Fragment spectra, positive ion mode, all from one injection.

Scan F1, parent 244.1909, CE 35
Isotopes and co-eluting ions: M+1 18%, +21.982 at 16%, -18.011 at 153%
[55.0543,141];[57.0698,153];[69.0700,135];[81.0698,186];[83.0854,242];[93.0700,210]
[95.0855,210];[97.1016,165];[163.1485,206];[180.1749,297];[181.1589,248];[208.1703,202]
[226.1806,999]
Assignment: Fragments: 226.1806 C13H24NO2+, 181.1589 C12H21O+, 180.1749 C12H22N+, 95.0855 C7H11+, 93.0700 C7H9+, 83.0854 C6H11+. C13H26NO3+; most likely C13H25NO3 as [M+H]+. No structure assigned. Class: Fatty Acyls. (p = 0.96). Retention time: 13.4 min.
Chance of each structure for C13H25NO3 [M+H]+: 21% 13-amino-13-oxotridecanoic acid, NC(=O)CCCCCCCCCCCC(=O)O (in silico) | 79% none of these

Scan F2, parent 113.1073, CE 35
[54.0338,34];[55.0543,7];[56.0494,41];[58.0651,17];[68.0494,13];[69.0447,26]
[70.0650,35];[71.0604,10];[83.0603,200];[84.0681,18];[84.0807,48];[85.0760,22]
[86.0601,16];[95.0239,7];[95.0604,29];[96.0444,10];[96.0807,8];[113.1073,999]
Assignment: Composition C6H13N2+; not identified further. Possibly formed in the source. (p = 1.00). Retention time: 13.4 min.

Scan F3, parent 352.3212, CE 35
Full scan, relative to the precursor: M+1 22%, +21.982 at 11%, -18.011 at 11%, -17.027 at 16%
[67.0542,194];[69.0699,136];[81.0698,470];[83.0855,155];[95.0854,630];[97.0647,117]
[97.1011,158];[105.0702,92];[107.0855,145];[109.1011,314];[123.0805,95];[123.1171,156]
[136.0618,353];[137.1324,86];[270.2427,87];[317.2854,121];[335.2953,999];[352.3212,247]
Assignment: Composition C22H42NO2+; not identified further. (p = 1.00). Retention time: 13.5 min.

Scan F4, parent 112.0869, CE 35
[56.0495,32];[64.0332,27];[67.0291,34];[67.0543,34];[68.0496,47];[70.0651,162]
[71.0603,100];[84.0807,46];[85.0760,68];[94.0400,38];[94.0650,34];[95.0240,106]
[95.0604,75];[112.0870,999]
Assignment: Composition C5H10N3+; not identified further. (p = 1.00). Retention time: 13.9 min.

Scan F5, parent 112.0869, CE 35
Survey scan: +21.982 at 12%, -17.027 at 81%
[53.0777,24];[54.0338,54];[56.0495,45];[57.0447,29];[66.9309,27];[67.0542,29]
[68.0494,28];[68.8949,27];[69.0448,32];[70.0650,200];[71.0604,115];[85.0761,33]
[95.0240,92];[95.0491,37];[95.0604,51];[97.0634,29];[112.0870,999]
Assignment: Composition C5H10N3+; not identified further. (p = 1.00). Retention time: 14.3 min.

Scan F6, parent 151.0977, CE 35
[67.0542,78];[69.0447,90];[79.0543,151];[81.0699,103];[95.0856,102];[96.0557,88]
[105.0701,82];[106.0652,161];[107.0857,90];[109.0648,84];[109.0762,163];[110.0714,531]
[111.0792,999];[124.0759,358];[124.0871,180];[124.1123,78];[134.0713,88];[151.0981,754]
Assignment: Composition C7H11N4+; not identified further. (p = 0.98). Retention time: 14.3 min.

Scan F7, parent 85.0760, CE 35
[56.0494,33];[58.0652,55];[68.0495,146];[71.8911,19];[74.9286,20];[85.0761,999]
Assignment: Peaks explained: 68.0495 C4H6N+, 58.0652 C3H8N+, 56.0494 C3H6N+. Composition C4H9N2+; not identified further. (p = 1.00). Retention time: 14.3 min.

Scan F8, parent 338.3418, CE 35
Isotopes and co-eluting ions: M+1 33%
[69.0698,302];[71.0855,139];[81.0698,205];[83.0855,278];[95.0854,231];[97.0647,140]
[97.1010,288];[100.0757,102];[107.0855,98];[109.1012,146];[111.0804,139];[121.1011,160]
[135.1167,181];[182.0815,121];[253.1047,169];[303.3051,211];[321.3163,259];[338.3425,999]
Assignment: C22H43NO, [M+H]+: FA 22:1 amide or an isomer (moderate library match). Class: fatty acid amide. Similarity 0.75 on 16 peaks. Retention time: 14.4 min.

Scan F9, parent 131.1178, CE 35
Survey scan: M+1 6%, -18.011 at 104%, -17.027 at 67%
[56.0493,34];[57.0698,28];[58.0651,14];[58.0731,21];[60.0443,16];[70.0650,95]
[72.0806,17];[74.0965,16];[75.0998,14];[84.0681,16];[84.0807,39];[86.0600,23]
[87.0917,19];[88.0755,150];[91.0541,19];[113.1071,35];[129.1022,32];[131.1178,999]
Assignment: Fragments: 113.1071 C6H13N2+, 88.0755 C4H10NO+, 84.0807 C5H10N+, 70.0650 C4H8N+, 57.0698 C4H9+, 56.0493 C3H6N+. Composition C6H15N2O+; not identified further. Class: Diazinanes. Possibly formed in the source. (p = 1.00). Retention time: 14.4 min.

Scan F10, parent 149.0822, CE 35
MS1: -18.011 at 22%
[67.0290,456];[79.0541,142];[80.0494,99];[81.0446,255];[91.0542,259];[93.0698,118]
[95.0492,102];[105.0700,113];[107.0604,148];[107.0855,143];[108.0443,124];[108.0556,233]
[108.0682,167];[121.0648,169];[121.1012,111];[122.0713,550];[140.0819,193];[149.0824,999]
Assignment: Composition C7H9N4+; not identified further. (p = 1.00). Retention time: 14.6 min.

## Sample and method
Organism or sample type: Homo sapiens
Mass spectrometer: Thermo Orbitrap Fusion Lumos Tribrid
Material: pre-infusion CD19 CAR-T cells
Clinical group: leukemia
Method: HILIC positive mode
Sample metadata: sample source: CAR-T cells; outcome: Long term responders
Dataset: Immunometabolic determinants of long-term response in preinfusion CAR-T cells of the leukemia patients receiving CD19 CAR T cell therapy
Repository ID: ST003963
